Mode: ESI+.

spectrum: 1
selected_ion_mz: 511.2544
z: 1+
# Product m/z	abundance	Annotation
85.0289	313	C4H5O2+
105.0184	172	C3H5O4+
109.0286	137	C6H5O2+
127.0391	423	C6H7O3+
145.0494	159	C6H9O4+
159.0290	108	C6H7O5+
227.1790	109	C17H23+
231.0506	187	C9H11O7+
245.1900	365	C17H25O+
263.2003	1000	C17H27O2+
$$$$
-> Ion C26H39O10+, likely [M+H]+ of C26H38O10; structure open. RT 5.9 min.
Candidates for C26H38O10 [M+H]+, with the chance of each: 0.15 CC1(COC2OC(COC(=O)CC(=O)O)C(O)C(O)C2O)CCCC2(C)C3CCC(=O)C=C3CCC12 (in silico) | 0.85 none of these

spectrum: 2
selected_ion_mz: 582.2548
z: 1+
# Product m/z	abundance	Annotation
85.0289	49	C4H5O2+
161.0595	342	C10H9O2+
163.0751	90	C10H11O2+
175.0752	135	C11H11O2+
177.0547	43	C10H9O3+
293.1160	46	C19H17O3+
299.1283	63	C18H19O4+
311.1272	577	C19H19O4+
325.1425	43	C20H21O4+
343.1538	1000	C20H23O5+
$$$$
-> Ion C28H40NO12+, likely [M+NH4]+ of C28H36O12; structure open. RT 5.4 min.

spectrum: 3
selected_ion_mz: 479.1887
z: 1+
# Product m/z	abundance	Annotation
231.1354	91	C13H20NaO2+
245.0631	26	C8H14NaO7+
271.0421	44	C9H12NaO8+
289.0529	61	C9H14NaO9+ (C13H18O lost)
375.1783	19
393.1882	107	C19H30NaO7+ (C3H2O3 lost)
417.1866	18	C21H30NaO7+ (CH2O3 lost)
435.1986	426	C21H32NaO8+ (CO2 lost)
479.1884	1000	C22H32NaO10+ (precursor)
$$$$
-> Ion C22H32NaO10+, likely [M+Na]+ of C22H32O10; structure open. RT 5.2 min.
Candidates for C22H32O10 [M+Na]+, with the chance of each: 0.16 CC1=CC(=O)CC(C)(C)C1C=CC(C)OC1OC(COC(=O)CC(=O)O)C(O)C(O)C1O (in silico) | 0.84 none of these

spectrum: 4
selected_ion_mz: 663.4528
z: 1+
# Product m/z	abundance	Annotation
439.2028	220	C26H32O4P+
495.2652	1000	C30H40O4P+ (C12H24 lost)
551.3281	646	C34H48O4P+ (C8H16 lost)
607.3904	339	C38H56O4P+ (C4H8 lost)
663.4532	88	C42H64O4P+ (precursor)
$$$$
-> C42H63O4P, seen as [M+H]+. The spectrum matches Tris(2,4-di-tert-butylphenyl)phosphate, CC(C)(C)c1ccc(OP(=O)(Oc2ccc(C(C)(C)C)cc2C(C)(C)C)Oc2ccc(C(C)(C)C)cc2C(C)(C)C)c(C(C)(C)C)c1 (MSI level 2). (Organic phosphoric acids and derivatives). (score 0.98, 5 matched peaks). RT 7.7 min.

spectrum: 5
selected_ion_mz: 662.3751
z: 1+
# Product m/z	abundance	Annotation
95.0859	262	C7H11+
109.1015	474	C8H13+
121.1014	138	C9H13+
257.2263	286	C19H29+
273.2209	209	C19H29O+
275.2369	599	C19H31O+
285.2208	393	C20H29O+
303.2316	1000	C20H31O2+
447.2744	148
465.2837	224	C26H41O7+ (C6H15NO6 lost)
$$$$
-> Ion C32H56NO13+, likely [M+NH4]+ of C32H52O13; structure open. RT 5.8 min.

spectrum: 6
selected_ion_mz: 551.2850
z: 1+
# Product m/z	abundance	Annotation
85.0290	377	C4H5O2+
95.0861	308	C7H11+
109.1015	390	C8H13+
127.0389	572	C6H7O3+
145.0493	266	C6H9O4+
161.1324	287	C12H17+
257.2265	552	C19H29+
285.2202	332	C20H29O+
303.2315	1000	C20H31O2+
551.2838	813	C29H43O10+ (precursor)
$$$$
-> Ion formula C29H43O10+; adduct and structure open. RT 6.0 min.

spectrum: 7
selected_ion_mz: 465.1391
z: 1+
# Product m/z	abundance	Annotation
216.0755	69	C11H13NaO3+•
217.0833	181	C11H14NaO3+
227.0526	47	C8H12NaO6+
271.0417	53	C9H12NaO8+ (C11H14O3 lost)
287.0546	56
288.0579	41
289.0605	102
379.1362	87	C17H24NaO8+ (C3H2O3 lost)
421.1464	556	C19H26NaO9+ (CO2 lost)
465.1375	1000	C20H26NaO11+ (precursor)
$$$$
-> Ion C20H26NaO11+, likely [M+Na]+ of C20H26O11; structure open. RT 5.4 min.
Candidates for C20H26O11 [M+Na]+, with the chance of each: 0.18 CC=Cc1cc(OC)c(OC2OC(COC(=O)CC(=O)O)C(O)C(O)C2O)c(OC)c1 (in silico) | 0.82 none of these

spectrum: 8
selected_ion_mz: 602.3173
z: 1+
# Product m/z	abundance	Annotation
85.0287	140	C4H5O2+
127.0392	279	C6H7O3+
145.0495	139	C6H9O4+
203.1795	243	C15H23+
255.2105	167	C19H27+
273.2211	867	C19H29O+
301.2159	926	C20H29O2+
319.2265	1000	C20H31O3+
335.2101	172	C19H29NO4+•
337.2377	388	C20H33O4+
$$$$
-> Ion C29H48NO12+, likely [M+NH4]+ of C29H44O12; structure open. RT 6.8 min.

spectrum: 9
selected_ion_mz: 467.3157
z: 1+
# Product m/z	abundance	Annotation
109.1012	152	C8H13+
173.1324	778	C13H17+
175.1482	159	C13H19+
187.1482	379	C14H19+
215.1438	282	C15H19O+
217.1583	228	C15H21O+
403.2993	227	C29H39O+ (CH2O2 + H2O lost)
421.3092	635	C29H41O2+ (CH2O2 lost)
449.3048	292	C30H41O3+ (H2O lost)
467.3137	1000	C30H43O4+ (precursor)
$$$$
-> Ion formula C30H43O4+; adduct and structure open. RT 6.7 min.

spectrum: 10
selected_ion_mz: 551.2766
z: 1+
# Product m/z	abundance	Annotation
98.9845	788	H4O4P+
135.0803	81	C9H11O+
155.0466	146	C4H12O4P+
173.0959	96	C12H13O+
191.1064	1000	C12H15O2+
211.1090	57	C8H20O4P+
$$$$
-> Ion C29H44O8P+, likely [M+H]+ of C29H43O8P; structure open. RT 8.1 min.
Candidates for C29H43O8P [M+H]+, with the chance of each: 0.20 CCCCOP(=O)(OCCCC)OCC(O)COc1ccc(C(C)(C)c2ccc(OCC3CO3)cc2)cc1 (in silico) | 0.80 none of these

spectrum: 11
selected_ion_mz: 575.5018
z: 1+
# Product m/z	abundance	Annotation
57.0706	221	C4H9+
67.0549	204	C5H7+
69.0706	167	C5H9+
71.0862	187	C5H11+
81.0704	350	C6H9+
83.0860	231	C6H11+
95.0859	392	C7H11+
97.1015	183	C7H13+
109.1014	203	C8H13+
575.5013	1000	C37H67O4+ (precursor)
$$$$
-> Ion C37H67O4+, likely [M+H-H2O]+ of C37H68O5; structure open. Class: Glycerolipids. RT 7.7 min.

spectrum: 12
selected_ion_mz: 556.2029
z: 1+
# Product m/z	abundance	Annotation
85.0289	676	C4H5O2+
97.0287	379	C5H5O2+
105.0185	913	C3H5O4+
127.0390	1000	C6H7O3+
145.0495	735	C6H9O4+
177.0543	617	C10H9O3+
201.0546	429	C12H9O3+
215.0702	652	C13H11O3+
231.0481	316
257.0807	663	C15H13O4+
$$$$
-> Ion C25H34NO13+, likely [M+NH4]+ of C25H30O13; structure open. RT 5.4 min.

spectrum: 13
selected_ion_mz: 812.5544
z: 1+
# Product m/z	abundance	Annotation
95.0859	49	C7H11+
184.0732	129
239.2368	127	C16H31O+
313.2734	1000	C19H37O3+
539.2874	112	C25H47O10S+
551.5031	395	C35H67O4+
$$$$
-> [M+NH4]+ of SQDG 16:0_16:0, C41H78O12S (rule-based lipid annotation). RT 7.5 min.

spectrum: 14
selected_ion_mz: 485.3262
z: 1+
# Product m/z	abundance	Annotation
147.1168	229	C11H15+
187.1481	501	C14H19+
189.1635	117	C14H21+
205.1586	328	C14H21O+
215.1430	115	C15H19O+
233.1535	452	C15H21O2+
421.3100	156	C29H41O2+ (CH2O2 + H2O lost)
439.3205	1000	C29H43O3+ (CH2O2 lost)
467.3152	239	C30H43O4+ (H2O lost)
485.3258	875	C30H45O5+ (precursor)
$$$$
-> Ion formula C30H45O5+; adduct and structure open. Class: Prenol lipids. RT 6.7 min.

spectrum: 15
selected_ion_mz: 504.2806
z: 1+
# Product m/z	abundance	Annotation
109.1016	156	C8H13+
119.0860	110	C9H11+
135.1167	196	C10H15+
147.0443	66	C9H7O2+
175.1484	139	C13H19+
193.1590	266	C13H21O+
211.1693	1000	C13H23O2+
287.0547	166
335.0615	81
463.0897	74
$$$$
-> Ion C24H42NO10+, likely [M+NH4]+ of C24H38O10; structure open. Class: Fatty Acyls. RT 5.2 min.

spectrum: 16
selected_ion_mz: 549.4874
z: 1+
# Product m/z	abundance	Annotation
57.0706	368	C4H9+
69.0705	236	C5H9+
71.0862	297	C5H11+
83.0860	407	C6H11+
85.1017	175	C6H13+
95.0859	208	C7H11+
97.1016	353	C7H13+
109.1014	151	C8H13+
111.1171	141	C8H15+
549.4872	1000	C35H65O4+ (precursor)
$$$$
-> Ion formula C35H65O4+; adduct and structure open. RT 7.5 min.

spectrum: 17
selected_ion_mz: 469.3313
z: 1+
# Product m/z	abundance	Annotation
187.1479	551	C14H19+
189.1634	410	C14H21+
199.1477	320	C15H19+
201.1639	459	C15H21+
205.1585	1000	C14H21O+
219.1741	459	C15H23O+
405.3141	384	C29H41O+ (CH2O2 + H2O lost)
423.3268	353
451.3216	401	C30H43O3+ (H2O lost)
469.3301	332	C30H45O4+ (precursor)
$$$$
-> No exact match. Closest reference: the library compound, C=C(C)C1CCC2(C(=O)O)CCC3(C)C(CCC4C5(C)CCC(=O)C(C)(C)C5C(O)CC43C)C12 ([M+H]+ 471.3469), shifted by -2.0157 (-H2). So [M+H]+ of C30H44O4. The link is tentative. RT 5.2 min.

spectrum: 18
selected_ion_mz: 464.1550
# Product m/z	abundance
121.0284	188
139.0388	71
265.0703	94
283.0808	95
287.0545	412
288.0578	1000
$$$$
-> Not annotated. RT 5.0 min.

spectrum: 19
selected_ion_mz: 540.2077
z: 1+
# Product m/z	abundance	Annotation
85.0289	118	C4H5O2+
109.0287	83	C6H5O2+
127.0390	196	C6H7O3+
145.0494	77	C6H9O4+
159.0287	72	C6H7O5+
203.0701	1000	C12H11O3+
215.0701	79	C13H11O3+
245.0807	105	C14H13O4+
257.1169	715	C16H17O3+
275.1275	351	C16H19O4+
$$$$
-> Ion C25H34NO12+, likely [M+NH4]+ of C25H30O12; structure open. RT 6.0 min.
Candidates for C25H30O12 [M+NH4]+, with the chance of each: 0.26 COc1ccc(C2=COC3CC(OC4OC(COC(=O)CC(=O)O)C(O)C(O)C4O)CCC3C2=O)cc1 | 0.10 CCCC(=O)c1c(C)cc2cc(OC)cc(OC3OC(COC(=O)CC(=O)O)C(O)C(O)C3O)c2c1O (in silico) | 0.64 none of these

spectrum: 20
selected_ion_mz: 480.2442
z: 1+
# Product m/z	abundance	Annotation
85.0290	423	C4H5O2+
105.0185	272	C3H5O4+
109.0288	195	C6H5O2+
127.0390	516	C6H7O3+
145.0493	250	C6H9O4+
161.1324	472	C12H17+
179.1430	1000	C12H19O+
197.1536	513	C12H21O2+
215.1642	140	C12H23O3+
231.0498	162	C9H11O7+
$$$$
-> Ion C21H38NO11+, likely [M+NH4]+ of C21H34O11; structure open. RT 5.7 min.

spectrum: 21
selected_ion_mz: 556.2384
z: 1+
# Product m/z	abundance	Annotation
151.0389	1000	C8H7O3+
169.0494	207	C8H9O4+
295.0809	108	C14H15O7+
313.0915	247	C14H17O8+
$$$$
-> Ion C26H38NO12+, likely [M+NH4]+ of C26H34O12; structure open. RT 5.0 min.

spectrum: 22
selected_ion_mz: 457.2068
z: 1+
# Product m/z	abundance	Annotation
107.0858	82	C8H11+
127.0390	46	C6H7O3+
133.1011	1000	C10H13+
135.0804	42	C9H11O+
137.0960	475	C9H13O+
149.1323	102	C11H17+
173.1324	83	C13H17+
191.1429	869	C13H19O+
209.1535	59	C13H21O2+
$$$$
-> Ion formula C22H33O10+; adduct and structure open. Class: Fatty Acyls. RT 5.2 min.

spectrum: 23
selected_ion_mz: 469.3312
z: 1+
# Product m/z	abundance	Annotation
147.1164	378	C11H15+
187.1485	234	C14H19+
189.1639	272	C14H21+
201.1637	404	C15H21+
205.1587	933	C14H21O+
219.1742	1000	C15H23O+
247.1685	233	C16H23O2+
405.3142	230	C29H41O+ (CH2O2 + H2O lost)
423.3251	306	C29H43O2+ (CH2O2 lost)
469.3306	482	C30H45O4+ (precursor)
$$$$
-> Ion formula C30H45O4+; adduct and structure open. Class: Prenol lipids. RT 5.7 min.

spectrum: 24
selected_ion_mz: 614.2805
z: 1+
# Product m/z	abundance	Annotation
85.0289	158	C4H5O2+
105.0186	91	C3H5O4+
109.0288	79	C6H5O2+
127.0391	212	C6H7O3+
145.0491	91	C6H9O4+
231.0494	103	C9H11O7+
267.1740	75	C19H23O+
295.1691	553	C20H23O2+
313.1796	613	C20H25O3+
331.1900	1000	C20H27O4+
$$$$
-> Ion C29H44NO13+, likely [M+NH4]+ of C29H40O13; structure open. Class: Prenol lipids. RT 5.1 min.

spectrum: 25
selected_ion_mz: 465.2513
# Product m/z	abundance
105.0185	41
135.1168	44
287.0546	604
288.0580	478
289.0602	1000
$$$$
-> Not annotated. RT 5.0 min.

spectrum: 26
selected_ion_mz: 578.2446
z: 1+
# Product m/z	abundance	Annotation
85.0289	679	C4H5O2+
97.0288	251	C5H5O2+
105.0186	814	C3H5O4+
109.0287	281	C6H5O2+
127.0391	1000	C6H7O3+
145.0495	559	C6H9O4+
159.0285	162	C6H7O5+
163.1115	144	C11H15O+
189.0396	145	C7H9O6+
231.0500	340	C9H11O7+
$$$$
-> Ion C25H40NO14+, likely [M+NH4]+ of C25H36O14; structure open. Class: Organooxygen compounds. RT 5.2 min.

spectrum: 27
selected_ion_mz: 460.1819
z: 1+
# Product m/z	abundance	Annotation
85.0289	343	C4H5O2+
105.0185	233	C3H5O4+
109.0286	152	C6H5O2+
127.0390	470	C6H7O3+
145.0495	242	C6H9O4+
159.0287	143	C6H7O5+
163.0752	143	C10H11O2+
195.1014	1000	C11H15O3+
231.0498	123	C9H11O7+
298.1129	138	C10H20NO9+ (C10H10O2 lost)
$$$$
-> Ion C20H30NO11+, likely [M+NH4]+ of C20H26O11; structure open. RT 5.4 min.
Candidates for C20H26O11 [M+NH4]+, with the chance of each: 0.11 C=CCc1cc(OC)c(OC2OC(COC(=O)CC(=O)O)C(O)C(O)C2O)c(OC)c1 (in silico) | 0.89 none of these

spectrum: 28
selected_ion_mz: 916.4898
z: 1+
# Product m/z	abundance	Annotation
85.0290	536	C4H5O2+
105.0185	1000	C3H5O4+
127.0390	997	C6H7O3+
145.0494	519	C6H9O4+
189.1635	389	C14H21+
207.1742	675	C14H23O+
231.0500	701	C9H11O7+
407.3306	443	C29H43O+
435.3269	397	C30H43O2+
453.3349	540	C30H45O3+
$$$$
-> Ion formula C45H74NO18+; adduct and structure open. RT 5.7 min.

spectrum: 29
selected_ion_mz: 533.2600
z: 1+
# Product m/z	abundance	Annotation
85.0290	641	C4H5O2+
97.0289	128	C5H5O2+
127.0391	362	C6H7O3+
145.0496	524	C6H9O4+
165.1274	213	C11H17O+
191.1429	1000	C13H19O+
193.1588	148	C13H21O+
209.1529	161	C13H21O2+
371.2051	112	C19H31O7+ (C6H10O5 lost)
533.2598	385	C25H41O12+ (precursor)
$$$$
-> Ion formula C25H41O12+; adduct and structure open. RT 5.4 min.

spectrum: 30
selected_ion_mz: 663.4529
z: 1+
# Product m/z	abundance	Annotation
439.2027	236	C26H32O4P+
495.2654	1000	C30H40O4P+ (C12H24 lost)
551.3279	657	C34H48O4P+ (C8H16 lost)
607.3907	357	C38H56O4P+ (C4H8 lost)
663.4524	87	C42H64O4P+ (precursor)
$$$$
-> C42H63O4P, seen as [M+H]+. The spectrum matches Tris(2,4-di-tert-butylphenyl)phosphate, CC(C)(C)c1ccc(OP(=O)(Oc2ccc(C(C)(C)C)cc2C(C)(C)C)Oc2ccc(C(C)(C)C)cc2C(C)(C)C)c(C(C)(C)C)c1 (MSI level 2). Class: Organic acids and derivatives / Organic phosphoric acids and derivatives. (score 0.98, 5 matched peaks). RT 8.3 min.

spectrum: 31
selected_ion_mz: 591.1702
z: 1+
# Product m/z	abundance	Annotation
71.0498	76	C4H7O+
85.0289	113	C4H5O2+
285.0755	1000	C16H13O5+
445.1126	526	C22H21O10+ (C6H10O4 lost)
$$$$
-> Ion C28H31O14+, likely [M+H]+ of C28H30O14; structure open. RT 5.7 min.

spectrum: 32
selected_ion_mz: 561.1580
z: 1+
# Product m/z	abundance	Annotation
181.0503	83	C9H9O4+
255.1013	124	C16H15O3+
277.0834	370	C16H14NaO3+
289.0530	298	C9H14NaO9+
295.0932	154	C16H16NaO4+
313.1036	302	C16H18NaO5+
341.1009	92
475.1583	292	C22H28NaO10+ (C3H2O3 lost)
517.1682	1000	C24H30NaO11+ (CO2 lost)
561.1573	617	C25H30NaO13+ (precursor)
$$$$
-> Ion C25H30NaO13+, likely [M+Na]+ of C25H30O13; structure open. RT 5.4 min.
Candidates for C25H30O13 [M+Na]+, with the chance of each: 0.05 COC1CC(OC2OC(COC(=O)CC(=O)O)C(O)C(O)C2O)C2OC=C(c3ccc(O)cc3)C(=O)C2C1 | 0.05 CC=C1C(=O)OC2C3C(COC4OC(COC(=O)CC(=O)O)C(O)C(O)C4O)=CC(=O)C3=C(C)CC(O)C12 (in silico) | 0.90 none of these

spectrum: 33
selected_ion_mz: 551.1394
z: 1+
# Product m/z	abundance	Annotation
327.0495	54	C17H11O7+
335.0733	47
345.0608	184	C17H13O8+
359.0759	664	C18H15O8+ (C7H12O6 lost)
360.0836	935	C18H16O8+•
360.1258	63
361.0911	1000	C18H17O8+ (C7H10O6 lost)
519.1154	73	C24H23O13+ (CH4O lost)
551.1364	461	C25H27O14+ (precursor)
$$$$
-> Ion C25H27O14+, likely [M+H]+ of C25H26O14; structure open. Class: Flavonoids. RT 5.1 min.

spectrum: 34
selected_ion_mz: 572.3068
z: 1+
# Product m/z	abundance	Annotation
93.0702	325	C7H9+
107.0858	159	C8H11+
121.1013	1000	C9H13+
149.0961	336	C10H13O+
167.1066	595	C10H15O2+
191.1063	119	C12H15O2+
209.1173	187	C12H17O3+
227.1276	332	C12H19O4+
293.1377	117	C16H21O5+
311.1483	417	C16H23O6+
$$$$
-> Ion C28H46NO11+, likely [M+NH4]+ of C28H42O11; structure open. RT 5.6 min.

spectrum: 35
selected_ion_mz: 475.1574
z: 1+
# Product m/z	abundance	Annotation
55.9915	25
97.0289	38	C5H5O2+
112.9643	25
165.0917	142	C10H13O2+
181.0496	74	C9H9O4+
208.9008	27
295.0936	103	C16H16NaO4+ (C6H12O6 lost)
313.1045	106	C16H18NaO5+ (C6H10O5 lost)
425.1913	34
475.1569	1000	C22H28NaO10+ (precursor)
$$$$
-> Ion formula C22H28NaO10+; adduct and structure open. RT 5.2 min.

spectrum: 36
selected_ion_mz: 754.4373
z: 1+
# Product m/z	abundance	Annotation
127.0392	224	C6H7O3+
189.1640	332	C14H21+
201.1633	295	C15H21+
205.1590	615	C14H21O+
219.1739	222	C15H23O+
407.3304	1000	C29H43O+
425.3404	647	C29H45O2+
435.3231	213
453.3359	686	C30H45O3+
471.3472	388	C30H47O4+
$$$$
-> Ion C39H64NO13+, likely [M+NH4]+ of C39H60O13; structure open. Class: Prenol lipids. RT 6.5 min.

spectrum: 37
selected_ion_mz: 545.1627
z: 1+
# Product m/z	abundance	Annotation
245.0635	43	C8H14NaO7+
279.0990	106	C16H16NaO3+
297.1093	204	C16H18NaO4+
325.1032	41	C17H18NaO5+
459.1622	198	C22H28NaO9+ (C3H2O3 lost)
501.1728	1000	C24H30NaO10+ (CO2 lost)
545.1629	427	C25H30NaO12+ (precursor)
$$$$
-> Ion C25H30NaO12+, likely [M+Na]+ of C25H30O12; structure open. RT 5.9 min.
Candidates for C25H30O12 [M+Na]+, with the chance of each: 0.43 COc1ccc(C2=COC3CC(OC4OC(COC(=O)CC(=O)O)C(O)C(O)C4O)CCC3C2=O)cc1 | 0.57 none of these

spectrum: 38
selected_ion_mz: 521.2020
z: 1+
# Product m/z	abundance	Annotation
117.0700	864	C9H9+
127.0391	315	C6H7O3+
137.0597	1000	C8H9O2+
163.0753	387	C10H11O2+
177.0908	379	C11H13O2+
195.1014	308	C11H15O3+
205.0857	558	C12H13O3+
223.0962	374	C12H15O4+
241.1067	277	C12H17O5+
367.1382	228	C18H23O8+ (C8H10O3 lost)
$$$$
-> Ion formula C26H33O11+; adduct and structure open. RT 5.1 min.

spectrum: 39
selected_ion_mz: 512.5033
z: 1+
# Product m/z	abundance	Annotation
228.2317	48	C14H30NO+
256.2631	401	C16H34NO+
274.2736	21	C16H36NO2+
283.2628	306	C18H35O2+
311.2939	35	C20H39O2+
512.5032	1000	C32H66NO3+ (precursor)
$$$$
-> Ion formula C32H66NO3+; adduct and structure open. RT 8.2 min.

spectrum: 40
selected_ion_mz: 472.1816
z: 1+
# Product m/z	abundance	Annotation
85.0289	547	C4H5O2+
97.0287	337	C5H5O2+
99.0443	110	C5H7O2+
105.0186	575	C3H5O4+
109.0287	223	C6H5O2+
127.0391	1000	C6H7O3+
145.0495	693	C6H9O4+
159.0288	227	C6H7O5+
231.0500	290	C9H11O7+
249.0591	89	C9H13O8+
$$$$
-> Ion C21H30NO11+, likely [M+NH4]+ of C21H26O11; structure open. RT 5.7 min.

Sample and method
Organism or sample type: Satureja montana
Mass spectrometer: Orbitrap Fusion
This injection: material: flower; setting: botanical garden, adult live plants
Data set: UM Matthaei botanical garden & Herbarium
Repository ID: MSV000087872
